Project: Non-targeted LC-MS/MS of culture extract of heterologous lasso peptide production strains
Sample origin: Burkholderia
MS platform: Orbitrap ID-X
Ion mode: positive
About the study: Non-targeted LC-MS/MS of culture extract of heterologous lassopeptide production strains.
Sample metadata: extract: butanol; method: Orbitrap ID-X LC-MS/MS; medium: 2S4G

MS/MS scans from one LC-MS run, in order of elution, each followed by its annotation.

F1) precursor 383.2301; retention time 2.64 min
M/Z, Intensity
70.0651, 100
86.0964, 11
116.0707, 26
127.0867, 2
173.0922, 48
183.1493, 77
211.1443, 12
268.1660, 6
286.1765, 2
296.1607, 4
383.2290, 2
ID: Ion C18H31N4O5+, likely [M+H]+ of C18H30N4O5; structure open. Estimated probability 0.97.
Structure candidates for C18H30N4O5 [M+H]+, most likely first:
0.07 CCC(C)C(NC(=O)C1CCCN1)C(=O)NCC(=O)N1CCCC1C(=O)O (in silico)
0.06 CC(C)CC(NC(=O)C1CCCN1)C(=O)NCC(=O)N1CCCC1C(=O)O (in silico)
0.87 not listed
Fragment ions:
70.0651 = C4H8N+
86.0964 = C5H12N+
116.0707 = C5H10NO2+
173.0922 = C7H13N2O3+
183.1493 = C10H19N2O+
211.1443 = C11H19N2O2+
268.1660 = C13H22N3O3+
383.2290 = precursor

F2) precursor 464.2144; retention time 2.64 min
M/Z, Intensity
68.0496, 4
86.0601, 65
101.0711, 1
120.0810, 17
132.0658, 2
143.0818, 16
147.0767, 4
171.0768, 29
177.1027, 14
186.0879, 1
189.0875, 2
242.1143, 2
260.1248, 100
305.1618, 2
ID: Ion C21H30N5O7+, likely [M+H]+ of C21H29N5O7; structure open. Estimated probability 0.99.
Structure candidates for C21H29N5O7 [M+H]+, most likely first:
0.22 CC(NC(=O)CNC(=O)C1CC(O)CN1C(=O)C(Cc1ccccc1)NC(=O)CN)C(=O)O (in silico)
0.78 not listed
Fragment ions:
86.0601 = C4H8NO+
120.0810 = C8H10N+
143.0818 = C6H11N2O2+
147.0767 = C5H11N2O3+
171.0768 = C7H11N2O3+
177.1027 = C10H13N2O+
260.1248 = C10H18N3O5+

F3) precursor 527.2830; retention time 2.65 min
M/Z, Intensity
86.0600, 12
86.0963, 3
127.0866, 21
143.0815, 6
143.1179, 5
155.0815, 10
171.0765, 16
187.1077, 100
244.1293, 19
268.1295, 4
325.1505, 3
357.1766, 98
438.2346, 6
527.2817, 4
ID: Ion C23H39N6O8+, likely [M+H]+ of C23H38N6O8; structure open. Estimated probability 0.98.
Structure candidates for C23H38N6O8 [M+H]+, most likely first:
0.08 CC(C)CC(NC(=O)CN)C(=O)N1CC(O)CC1C(=O)NCC(=O)N1CCCC1C(=O)NC(C)C(=O)O (in silico)
0.04 CCC(C)C(NC(=O)CN)C(=O)N1CC(O)CC1C(=O)NCC(=O)N1CCCC1C(=O)NC(C)C(=O)O (in silico)
0.88 not listed
Fragment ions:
86.0600 = C4H8NO+
127.0866 = C6H11N2O+
143.0815 = C6H11N2O2+
143.1179 = C7H15N2O+
155.0815 = C7H11N2O2+
171.0765 = C7H11N2O3+
187.1077 = C8H15N2O3+
244.1293 = C10H18N3O4+
268.1295 = C12H18N3O4+
357.1766 = C15H25N4O6+
438.2346 = C20H32N5O6+
527.2817 = precursor

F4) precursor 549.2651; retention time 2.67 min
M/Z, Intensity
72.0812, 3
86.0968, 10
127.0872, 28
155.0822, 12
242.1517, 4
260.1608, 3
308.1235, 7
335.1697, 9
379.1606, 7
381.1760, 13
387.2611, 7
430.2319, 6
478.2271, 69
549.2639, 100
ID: Ion C23H38N6NaO8+, likely [M+Na]+ of C23H38N6O8; structure open. This ion alone may not settle the call. Estimated probability 0.92.
Fragment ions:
72.0812 = C4H10N+
86.0968 = C5H12N+
127.0872 = C6H11N2O+
242.1517 = C14H21NNaO+
260.1608 = C11H22N3O4+
308.1235 = C14H18N3O5+
430.2319 = C21H33N3NaO5+
478.2271 = C20H33N5NaO7+
549.2639 = precursor

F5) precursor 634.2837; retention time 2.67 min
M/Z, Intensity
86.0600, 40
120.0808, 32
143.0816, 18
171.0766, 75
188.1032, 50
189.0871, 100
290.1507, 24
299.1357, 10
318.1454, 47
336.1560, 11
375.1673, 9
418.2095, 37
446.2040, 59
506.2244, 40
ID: Ion C28H40N7O10+, likely [M+H]+ of C28H39N7O10; structure open. Estimated probability 0.96.
Fragment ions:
86.0600 = C4H8NO+
120.0808 = C8H10N+
143.0816 = C6H11N2O2+
171.0766 = C7H11N2O3+
188.1032 = C7H14N3O3+
189.0871 = C7H13N2O4+
290.1507 = C15H20N3O3+
299.1357 = C12H19N4O5+
375.1673 = C18H23N4O5+
418.2095 = C20H28N5O5+
506.2244 = C23H32N5O8+

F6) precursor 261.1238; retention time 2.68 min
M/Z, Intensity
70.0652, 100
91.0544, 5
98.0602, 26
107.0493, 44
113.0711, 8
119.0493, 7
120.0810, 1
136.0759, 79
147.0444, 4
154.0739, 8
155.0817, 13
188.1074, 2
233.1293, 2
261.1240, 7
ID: Neutral formula C14H16N2O3 ([M+H]+); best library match cyclo(tyrosyl-prolyl), SMILES O=C1C(Cc2ccc(O)cc2)N=C(O)C2CCCN12. A positional isomer or stereoisomer could give the same spectrum.
Fragment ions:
70.0652 = C4H8N+ pyrrolinium (proline/pyrrolidine immonium)
98.0602 = C5H8NO+
107.0493 = C7H7O+ hydroxybenzyl
113.0711 = C5H9N2O+
119.0493 = C8H7O+
136.0759 = C8H10NO+ tyrosine immonium
147.0444 = C9H7O2+
155.0817 = C7H11N2O2+
188.1074 = C12H14NO+
233.1293 = C13H17N2O2+
261.1240 = precursor

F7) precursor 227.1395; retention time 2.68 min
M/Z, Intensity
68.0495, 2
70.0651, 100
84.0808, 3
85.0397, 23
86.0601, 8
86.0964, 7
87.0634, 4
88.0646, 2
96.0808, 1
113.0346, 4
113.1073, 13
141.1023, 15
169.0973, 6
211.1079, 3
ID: Ion C11H19N2O3+, likely [M+H]+ of C11H18N2O3; structure open. Estimated probability 0.95.
Fragment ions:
70.0651 = C4H8N+
85.0397 = C3H5N2O+
86.0601 = C4H8NO+
86.0964 = C5H12N+
113.0346 = C4H5N2O2+
113.1073 = C6H13N2+
141.1023 = C7H13N2O+
169.0973 = C8H13N2O2+

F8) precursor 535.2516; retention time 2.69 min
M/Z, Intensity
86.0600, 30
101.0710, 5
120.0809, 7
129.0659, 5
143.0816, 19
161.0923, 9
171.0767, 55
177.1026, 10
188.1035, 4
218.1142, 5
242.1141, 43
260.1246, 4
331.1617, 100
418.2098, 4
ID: Ion C24H35N6O8+, likely [M+H]+ of C24H34N6O8; structure open. Class: Carboxylic acids and derivatives. Estimated probability 0.99.
Structure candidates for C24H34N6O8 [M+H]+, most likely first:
0.19 CC(NC(=O)C(C)NC(=O)CNC(=O)C1CC(O)CN1C(=O)C(Cc1ccccc1)NC(=O)CN)C(=O)O (in silico)
0.81 not listed
Fragment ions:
86.0600 = C4H8NO+
101.0710 = C4H9N2O+
120.0809 = C8H10N+
129.0659 = C5H9N2O2+
143.0816 = C6H11N2O2+
161.0923 = C6H13N2O3+
171.0767 = C7H11N2O3+
177.1026 = C10H13N2O+
188.1035 = C7H14N3O3+
218.1142 = C8H16N3O4+
242.1141 = C10H16N3O4+
331.1617 = C13H23N4O6+

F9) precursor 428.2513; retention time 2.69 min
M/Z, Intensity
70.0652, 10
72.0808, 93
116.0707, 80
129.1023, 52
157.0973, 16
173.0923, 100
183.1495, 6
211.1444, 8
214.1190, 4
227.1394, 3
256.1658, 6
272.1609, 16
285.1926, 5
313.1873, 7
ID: Ion C19H34N5O6+, likely [M+H]+ of C19H33N5O6; structure open. Estimated probability 0.98.
Structure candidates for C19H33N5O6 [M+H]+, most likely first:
0.17 CC(C)C(NC(=O)CN)C(=O)NC(C(=O)NCC(=O)N1CCCC1C(=O)O)C(C)C (in silico)
0.05 CC(C)C(N)C(=O)NCC(=O)NC(C(=O)NCC(=O)N1CCCC1C(=O)O)C(C)C (in silico)
0.78 not listed
Fragment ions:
70.0652 = C4H8N+
72.0808 = C4H10N+
116.0707 = C5H10NO2+
129.1023 = C6H13N2O+
157.0973 = C7H13N2O2+
173.0923 = C7H13N2O3+
183.1495 = C10H19N2O+
211.1444 = C11H19N2O2+
214.1190 = C9H16N3O3+
256.1658 = C12H22N3O3+
272.1609 = C12H22N3O4+
285.1926 = C13H25N4O3+
313.1873 = C14H25N4O4+

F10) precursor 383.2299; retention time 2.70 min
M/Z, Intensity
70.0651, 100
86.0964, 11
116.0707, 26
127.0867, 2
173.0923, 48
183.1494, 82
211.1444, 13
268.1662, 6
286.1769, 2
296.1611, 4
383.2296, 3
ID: Ion C18H31N4O5+, likely [M+H]+ of C18H30N4O5; structure open. Class: Polypeptides. Estimated probability 0.97.
Structure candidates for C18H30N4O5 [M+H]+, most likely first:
0.07 CCC(C)C(NC(=O)C1CCCN1)C(=O)NCC(=O)N1CCCC1C(=O)O (in silico)
0.06 CC(C)CC(NC(=O)C1CCCN1)C(=O)NCC(=O)N1CCCC1C(=O)O (in silico)
0.87 not listed
Fragment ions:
70.0651 = C4H8N+
86.0964 = C5H12N+
116.0707 = C5H10NO2+
173.0923 = C7H13N2O3+
183.1494 = C10H19N2O+
211.1444 = C11H19N2O2+
268.1662 = C13H22N3O3+
296.1611 = C14H22N3O4+
383.2296 = precursor

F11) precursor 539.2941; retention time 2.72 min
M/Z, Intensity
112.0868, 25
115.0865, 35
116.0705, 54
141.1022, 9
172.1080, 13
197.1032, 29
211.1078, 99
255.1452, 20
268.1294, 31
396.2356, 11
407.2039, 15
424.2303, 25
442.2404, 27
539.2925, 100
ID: Ion C23H39N8O7+, likely [M+H]+ of C23H38N8O7; structure open. Estimated probability 0.99.
Fragment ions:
112.0868 = C5H10N3+
115.0865 = C5H11N2O+
116.0705 = C5H10NO2+
141.1022 = C7H13N2O+
172.1080 = C7H14N3O2+
197.1032 = C8H13N4O2+
211.1078 = C10H15N2O3+
255.1452 = C11H19N4O3+
268.1294 = C12H18N3O4+
396.2356 = C17H30N7O4+
407.2039 = C18H27N6O5+
424.2303 = C18H30N7O5+
442.2404 = C18H32N7O6+
539.2925 = precursor

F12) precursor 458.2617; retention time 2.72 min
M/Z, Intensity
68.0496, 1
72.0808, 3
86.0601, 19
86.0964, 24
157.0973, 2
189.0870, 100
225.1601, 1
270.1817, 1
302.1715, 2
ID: Ion formula C20H36N5O7+; adduct and structure open. Estimated probability 0.98.
Fragment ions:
86.0601 = C4H8NO+
86.0964 = C5H12N+
189.0870 = C7H13N2O4+

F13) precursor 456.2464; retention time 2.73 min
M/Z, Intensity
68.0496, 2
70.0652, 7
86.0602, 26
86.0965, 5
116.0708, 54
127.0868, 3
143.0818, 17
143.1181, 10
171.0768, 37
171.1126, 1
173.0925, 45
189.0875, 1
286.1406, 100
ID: Ion C20H34N5O7+, likely [M+H]+ of C20H33N5O7; structure open. Class: Carboxylic acids and derivatives. Estimated probability 0.98.
Fragment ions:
70.0652 = C4H8N+
86.0602 = C4H8NO+
86.0965 = C5H12N+
116.0708 = C5H10NO2+
143.0818 = C6H11N2O2+
143.1181 = C7H15N2O+
171.0768 = C7H11N2O3+
173.0925 = C7H13N2O3+
286.1406 = C12H20N3O5+

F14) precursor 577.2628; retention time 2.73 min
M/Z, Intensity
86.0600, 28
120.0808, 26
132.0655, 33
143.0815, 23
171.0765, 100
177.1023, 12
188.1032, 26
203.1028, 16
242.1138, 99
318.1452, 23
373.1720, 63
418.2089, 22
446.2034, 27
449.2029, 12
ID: Ion C26H37N6O9+, likely [M+H]+ of C26H36N6O9; structure open. Estimated probability 0.99.
Fragment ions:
86.0600 = C4H8NO+
120.0808 = C8H10N+
132.0655 = C5H10NO3+
143.0815 = C6H11N2O2+
171.0765 = C7H11N2O3+
177.1023 = C10H13N2O+
188.1032 = C7H14N3O3+
203.1028 = C8H15N2O4+
242.1138 = C10H16N3O4+
318.1452 = C16H20N3O4+
373.1720 = C15H25N4O7+
446.2034 = C21H28N5O6+
449.2029 = C21H29N4O7+

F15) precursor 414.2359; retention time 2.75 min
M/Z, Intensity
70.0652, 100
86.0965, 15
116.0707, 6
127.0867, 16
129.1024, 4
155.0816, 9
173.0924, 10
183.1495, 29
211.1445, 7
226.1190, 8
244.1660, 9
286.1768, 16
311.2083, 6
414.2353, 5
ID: Ion C18H32N5O6+, likely [M+H]+ of C18H31N5O6; structure open. Class: Polypeptides. Estimated probability 0.93.
Fragment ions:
70.0652 = C4H8N+
86.0965 = C5H12N+
116.0707 = C5H10NO2+
127.0867 = C6H11N2O+
129.1024 = C6H13N2O+
155.0816 = C7H11N2O2+
173.0924 = C7H13N2O3+
183.1495 = C10H19N2O+
211.1445 = C11H19N2O2+
226.1190 = C10H16N3O3+
244.1660 = C11H22N3O3+
286.1768 = C13H24N3O4+
311.2083 = C15H27N4O3+
414.2353 = precursor

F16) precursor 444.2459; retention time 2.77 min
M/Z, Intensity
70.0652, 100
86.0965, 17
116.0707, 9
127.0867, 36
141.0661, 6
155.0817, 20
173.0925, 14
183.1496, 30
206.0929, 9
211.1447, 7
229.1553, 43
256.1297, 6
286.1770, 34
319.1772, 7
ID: Ion C19H34N5O7+, likely [M+H]+ of C19H33N5O7; structure open. Estimated probability 0.99.
Fragment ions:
70.0652 = C4H8N+
86.0965 = C5H12N+
116.0707 = C5H10NO2+
127.0867 = C6H11N2O+
141.0661 = C6H9N2O2+
155.0817 = C7H11N2O2+
173.0925 = C7H13N2O3+
183.1496 = C10H19N2O+
206.0929 = C10H12N3O2+
211.1447 = C11H19N2O2+
229.1553 = C11H21N2O3+
256.1297 = C11H18N3O4+
286.1770 = C13H24N3O4+
319.1772 = C16H23N4O3+

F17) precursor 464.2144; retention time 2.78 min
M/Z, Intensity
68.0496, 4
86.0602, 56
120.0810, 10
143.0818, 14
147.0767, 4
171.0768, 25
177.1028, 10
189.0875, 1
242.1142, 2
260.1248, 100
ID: Ion C21H30N5O7+, likely [M+H]+ of C21H29N5O7; structure open. Class: Carboxylic acids and derivatives. Estimated probability 0.99.
Structure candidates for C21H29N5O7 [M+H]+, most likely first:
0.22 CC(NC(=O)CNC(=O)C1CC(O)CN1C(=O)C(Cc1ccccc1)NC(=O)CN)C(=O)O (in silico)
0.78 not listed
Fragment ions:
86.0602 = C4H8NO+
120.0810 = C8H10N+
143.0818 = C6H11N2O2+
171.0768 = C7H11N2O3+
177.1028 = C10H13N2O+
260.1248 = C10H18N3O5+

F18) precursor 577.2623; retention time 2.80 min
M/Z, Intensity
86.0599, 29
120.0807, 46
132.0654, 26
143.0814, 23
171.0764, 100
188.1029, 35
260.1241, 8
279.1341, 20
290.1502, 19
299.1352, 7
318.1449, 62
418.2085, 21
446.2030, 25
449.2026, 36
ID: Ion C26H37N6O9+, likely [M+H]+ of C26H36N6O9; structure open. Estimated probability 0.99.
Fragment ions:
86.0599 = C4H8NO+
120.0807 = C8H10N+
132.0654 = C5H10NO3+
143.0814 = C6H11N2O2+
171.0764 = C7H11N2O3+
188.1029 = C7H14N3O3+
260.1241 = C10H18N3O5+
279.1341 = C14H19N2O4+
290.1502 = C15H20N3O3+
299.1352 = C12H19N4O5+
318.1449 = C16H20N3O4+
446.2030 = C21H28N5O6+
449.2026 = C21H29N4O7+

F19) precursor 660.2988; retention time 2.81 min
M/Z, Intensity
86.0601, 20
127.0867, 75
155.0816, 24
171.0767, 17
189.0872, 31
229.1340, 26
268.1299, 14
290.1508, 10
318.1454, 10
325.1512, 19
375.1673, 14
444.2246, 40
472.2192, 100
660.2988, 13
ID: Ion C30H42N7O10+, likely [M+H]+ of C30H41N7O10; structure open. Estimated probability 0.99.
Fragment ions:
86.0601 = C4H8NO+
127.0867 = C6H11N2O+
155.0816 = C7H11N2O2+
171.0767 = C7H11N2O3+
189.0872 = C7H13N2O4+
229.1340 = C14H17N2O+
290.1508 = C15H20N3O3+
325.1512 = C14H21N4O5+
375.1673 = C18H23N4O5+
660.2988 = precursor

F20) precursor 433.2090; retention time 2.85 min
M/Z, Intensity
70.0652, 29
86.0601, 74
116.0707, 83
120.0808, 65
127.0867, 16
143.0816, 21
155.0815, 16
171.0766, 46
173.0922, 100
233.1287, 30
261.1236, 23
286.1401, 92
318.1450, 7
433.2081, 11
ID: Ion C21H29N4O6+, likely [M+H]+ of C21H28N4O6; structure open. Estimated probability 1.00.
Structure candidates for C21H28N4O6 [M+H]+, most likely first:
0.22 NC(Cc1ccccc1)C(=O)N1CC(O)CC1C(=O)NCC(=O)N1CCCC1C(=O)O (in silico)
0.78 not listed
Fragment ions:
70.0652 = C4H8N+
86.0601 = C4H8NO+
116.0707 = C5H10NO2+
120.0808 = C8H10N+
127.0867 = C6H11N2O+
143.0816 = C6H11N2O2+
155.0815 = C7H11N2O2+
171.0766 = C7H11N2O3+
173.0922 = C7H13N2O3+
233.1287 = C13H17N2O2+
261.1236 = C14H17N2O3+
286.1401 = C12H20N3O5+
318.1450 = C16H20N3O4+
433.2081 = precursor

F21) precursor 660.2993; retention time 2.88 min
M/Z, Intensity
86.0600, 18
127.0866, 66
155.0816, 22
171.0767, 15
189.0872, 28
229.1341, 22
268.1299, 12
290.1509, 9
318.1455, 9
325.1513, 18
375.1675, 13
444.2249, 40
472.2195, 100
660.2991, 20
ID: Ion C30H42N7O10+, likely [M+H]+ of C30H41N7O10; structure open. Estimated probability 0.99.
Fragment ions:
86.0600 = C4H8NO+
127.0866 = C6H11N2O+
155.0816 = C7H11N2O2+
171.0767 = C7H11N2O3+
189.0872 = C7H13N2O4+
229.1341 = C14H17N2O+
290.1509 = C15H20N3O3+
325.1513 = C14H21N4O5+
375.1675 = C18H23N4O5+
444.2249 = C22H30N5O5+
660.2991 = precursor

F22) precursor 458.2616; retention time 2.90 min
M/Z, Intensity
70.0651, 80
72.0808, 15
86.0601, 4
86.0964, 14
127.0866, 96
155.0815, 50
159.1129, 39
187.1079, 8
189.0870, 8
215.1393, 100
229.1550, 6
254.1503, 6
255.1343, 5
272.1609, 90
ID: Ion C20H36N5O7+, likely [M+H]+ of C20H35N5O7; structure open. Estimated probability 0.98.
Structure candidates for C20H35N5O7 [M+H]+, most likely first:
0.17 CC(C)C(NC(=O)C1CCCN1C(=O)CNC(=O)C(NC(=O)C(N)CO)C(C)C)C(=O)O (in silico)
0.83 not listed
Fragment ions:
70.0651 = C4H8N+
72.0808 = C4H10N+
86.0601 = C4H8NO+
86.0964 = C5H12N+
127.0866 = C6H11N2O+
155.0815 = C7H11N2O2+
159.1129 = C7H15N2O2+
187.1079 = C8H15N2O3+
189.0870 = C7H13N2O4+
215.1393 = C10H19N2O3+
229.1550 = C11H21N2O3+
254.1503 = C12H20N3O3+
255.1343 = C12H19N2O4+
272.1609 = C12H22N3O4+

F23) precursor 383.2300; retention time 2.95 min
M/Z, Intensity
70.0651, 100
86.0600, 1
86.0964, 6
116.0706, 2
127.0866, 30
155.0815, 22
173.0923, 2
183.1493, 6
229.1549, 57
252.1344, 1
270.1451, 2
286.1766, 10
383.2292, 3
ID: Ion C18H31N4O5+, likely [M+H]+ of C18H30N4O5; structure open. Estimated probability 0.97.
Structure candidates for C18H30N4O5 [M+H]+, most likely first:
0.10 CC(C)CC(NC(=O)C1CCCN1C(=O)C1CCCN1C(=O)CN)C(=O)O (in silico)
0.06 CCC(C)C(NC(=O)C1CCCN1C(=O)C1CCCN1C(=O)CN)C(=O)O (in silico)
0.84 not listed
Fragment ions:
70.0651 = C4H8N+
86.0964 = C5H12N+
127.0866 = C6H11N2O+
155.0815 = C7H11N2O2+
183.1493 = C10H19N2O+
229.1549 = C11H21N2O3+
286.1766 = C13H24N3O4+
383.2292 = precursor

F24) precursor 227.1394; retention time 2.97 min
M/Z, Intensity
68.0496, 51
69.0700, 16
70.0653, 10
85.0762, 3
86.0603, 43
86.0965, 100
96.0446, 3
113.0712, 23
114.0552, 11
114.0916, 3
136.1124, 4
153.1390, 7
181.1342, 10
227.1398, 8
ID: Ion formula C11H19N2O3+; adduct and structure open. Estimated probability 1.00.
Fragment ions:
68.0496 = C4H6N+
69.0700 = C5H9+
70.0653 = C4H8N+
86.0603 = C4H8NO+
86.0965 = C5H12N+
113.0712 = C5H9N2O+
114.0552 = C5H8NO2+
153.1390 = C9H17N2+
181.1342 = C10H17N2O+
227.1398 = precursor

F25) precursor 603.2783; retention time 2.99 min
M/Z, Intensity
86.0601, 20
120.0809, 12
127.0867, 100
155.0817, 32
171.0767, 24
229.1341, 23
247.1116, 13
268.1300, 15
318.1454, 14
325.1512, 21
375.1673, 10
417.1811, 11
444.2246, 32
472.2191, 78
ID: Ion C28H39N6O9+, likely [M+H]+ of C28H38N6O9; structure open. Estimated probability 0.99.
Structure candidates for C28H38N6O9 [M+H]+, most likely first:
0.17 NCC(=O)N1CCCC1C(=O)N1CC(O)CC1C(=O)NCC(=O)NC(Cc1ccccc1)C(=O)N1CC(O)CC1C(=O)O (in silico)
0.03 NCC(=O)N1CCCC1C(=O)NC(Cc1ccc(O)cc1)C(=O)NCC(=O)N1CCCC1C(=O)N1CC(O)CC1C(=O)O
0.80 not listed
Fragment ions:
86.0601 = C4H8NO+
120.0809 = C8H10N+
127.0867 = C6H11N2O+
155.0817 = C7H11N2O2+
171.0767 = C7H11N2O3+
229.1341 = C14H17N2O+
247.1116 = C18H15O+
268.1300 = C12H18N3O4+
318.1454 = C16H20N3O4+
325.1512 = C14H21N4O5+
375.1673 = C18H23N4O5+
417.1811 = C25H25N2O4+
472.2191 = C23H30N5O6+

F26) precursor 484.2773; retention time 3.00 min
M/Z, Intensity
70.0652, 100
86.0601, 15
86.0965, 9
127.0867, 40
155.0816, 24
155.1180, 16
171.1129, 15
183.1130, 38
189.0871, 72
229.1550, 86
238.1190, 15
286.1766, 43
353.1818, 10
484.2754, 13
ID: Ion C22H38N5O7+, likely [M+H]+ of C22H37N5O7; structure open. Estimated probability 0.96.
Fragment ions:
70.0652 = C4H8N+
86.0601 = C4H8NO+
86.0965 = C5H12N+
127.0867 = C6H11N2O+
155.0816 = C7H11N2O2+
155.1180 = C8H15N2O+
171.1129 = C8H15N2O2+
183.1130 = C9H15N2O2+
189.0871 = C7H13N2O4+
229.1550 = C11H21N2O3+
238.1190 = C11H16N3O3+
286.1766 = C13H24N3O4+
353.1818 = C16H25N4O5+
484.2754 = precursor

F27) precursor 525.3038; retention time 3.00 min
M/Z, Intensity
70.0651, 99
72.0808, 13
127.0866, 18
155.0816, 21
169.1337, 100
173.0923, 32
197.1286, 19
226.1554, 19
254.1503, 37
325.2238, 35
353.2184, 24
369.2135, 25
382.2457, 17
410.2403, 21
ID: Ion C24H41N6O7+, likely [M+H]+ of C24H40N6O7; structure open. Class: Polypeptides. Estimated probability 0.98.
Fragment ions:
70.0651 = C4H8N+
72.0808 = C4H10N+
127.0866 = C6H11N2O+
155.0816 = C7H11N2O2+
169.1337 = C9H17N2O+
173.0923 = C7H13N2O3+
197.1286 = C10H17N2O2+
226.1554 = C11H20N3O2+
254.1503 = C12H20N3O3+
325.2238 = C16H29N4O3+
353.2184 = C17H29N4O4+
369.2135 = C17H29N4O5+
382.2457 = C18H32N5O4+
410.2403 = C19H32N5O5+

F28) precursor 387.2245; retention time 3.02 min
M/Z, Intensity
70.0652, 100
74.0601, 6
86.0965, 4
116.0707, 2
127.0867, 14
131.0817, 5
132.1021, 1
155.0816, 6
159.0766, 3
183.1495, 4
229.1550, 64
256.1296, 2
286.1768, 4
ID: Ion C17H31N4O6+, likely [M+H]+ of C17H30N4O6; structure open. Estimated probability 1.00.
Structure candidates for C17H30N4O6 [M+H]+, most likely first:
0.08 CCC(C)C(NC(=O)C1CCCN1C(=O)CNC(=O)C(N)C(C)O)C(=O)O (in silico)
0.05 CC(C)CC(NC(=O)C1CCCN1C(=O)CNC(=O)C(N)C(C)O)C(=O)O (in silico)
0.87 not listed
Fragment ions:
70.0652 = C4H8N+
74.0601 = C3H8NO+
86.0965 = C5H12N+
127.0867 = C6H11N2O+
131.0817 = C5H11N2O2+
155.0816 = C7H11N2O2+
229.1550 = C11H21N2O3+

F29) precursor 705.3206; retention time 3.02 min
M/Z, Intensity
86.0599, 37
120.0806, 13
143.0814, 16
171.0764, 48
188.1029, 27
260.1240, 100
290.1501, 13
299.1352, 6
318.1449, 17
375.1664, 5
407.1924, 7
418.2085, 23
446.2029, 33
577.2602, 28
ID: Ion C31H45N8O11+, likely [M+H]+ of C31H44N8O11; structure open. Estimated probability 0.92.
Fragment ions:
86.0599 = C4H8NO+
120.0806 = C8H10N+
143.0814 = C6H11N2O2+
171.0764 = C7H11N2O3+
188.1029 = C7H14N3O3+
260.1240 = C10H18N3O5+
290.1501 = C15H20N3O3+
299.1352 = C12H19N4O5+
318.1449 = C16H20N3O4+

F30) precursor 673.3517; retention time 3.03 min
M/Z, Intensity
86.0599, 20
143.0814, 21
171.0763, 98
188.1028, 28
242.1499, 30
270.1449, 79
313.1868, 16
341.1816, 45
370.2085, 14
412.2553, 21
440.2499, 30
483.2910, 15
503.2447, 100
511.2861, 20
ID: Ion C28H49N8O11+, likely [M+H]+ of C28H48N8O11; structure open. Estimated probability 0.93.
Fragment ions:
86.0599 = C4H8NO+
143.0814 = C6H11N2O2+
171.0763 = C7H11N2O3+
188.1028 = C7H14N3O3+
242.1499 = C11H20N3O3+
270.1449 = C12H20N3O4+
503.2447 = C20H35N6O9+

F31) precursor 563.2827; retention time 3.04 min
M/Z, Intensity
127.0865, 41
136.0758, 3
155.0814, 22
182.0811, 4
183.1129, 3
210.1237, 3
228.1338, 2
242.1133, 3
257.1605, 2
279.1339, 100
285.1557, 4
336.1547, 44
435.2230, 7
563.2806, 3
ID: Ion C26H39N6O8+, likely [M+H]+ of C26H38N6O8; structure open. Class: Polypeptides. Estimated probability 0.99.
Fragment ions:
127.0865 = C6H11N2O+
155.0814 = C7H11N2O2+
279.1339 = C14H19N2O4+
336.1547 = C16H22N3O5+
435.2230 = C21H31N4O6+
563.2806 = precursor

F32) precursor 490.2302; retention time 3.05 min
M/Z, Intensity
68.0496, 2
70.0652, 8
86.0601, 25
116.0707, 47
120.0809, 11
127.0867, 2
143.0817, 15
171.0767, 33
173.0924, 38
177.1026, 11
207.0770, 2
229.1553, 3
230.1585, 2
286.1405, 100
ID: Ion C23H32N5O7+, likely [M+H]+ of C23H31N5O7; structure open. Estimated probability 0.94.
Structure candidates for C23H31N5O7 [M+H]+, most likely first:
0.49 Gly-Phe-Hyp-Gly-Pro, NCC(=O)NC(Cc1ccccc1)C(=O)N1CC(O)CC1C(=O)NCC(=O)N1CCCC1C(=O)O
0.06 NCC(=O)N1CCCC1C(=O)N1CC(O)CC1C(=O)NCC(=O)NC(Cc1ccccc1)C(=O)O (in silico)
0.45 not listed
Fragment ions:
70.0652 = C4H8N+
86.0601 = C4H8NO+
116.0707 = C5H10NO2+
120.0809 = C8H10N+
143.0817 = C6H11N2O2+
171.0767 = C7H11N2O3+
173.0924 = C7H13N2O3+
177.1026 = C10H13N2O+
286.1405 = C12H20N3O5+

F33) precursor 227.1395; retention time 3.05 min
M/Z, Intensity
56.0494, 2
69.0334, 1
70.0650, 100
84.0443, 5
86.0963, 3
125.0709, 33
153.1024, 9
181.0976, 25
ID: Ion formula C11H19N2O3+; adduct and structure open. Class: Carboxylic acids and derivatives. Estimated probability 1.00.
Fragment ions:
70.0650 = C4H8N+
84.0443 = C4H6NO+
125.0709 = C6H9N2O+
153.1024 = C8H13N2O+
181.0976 = C9H13N2O2+
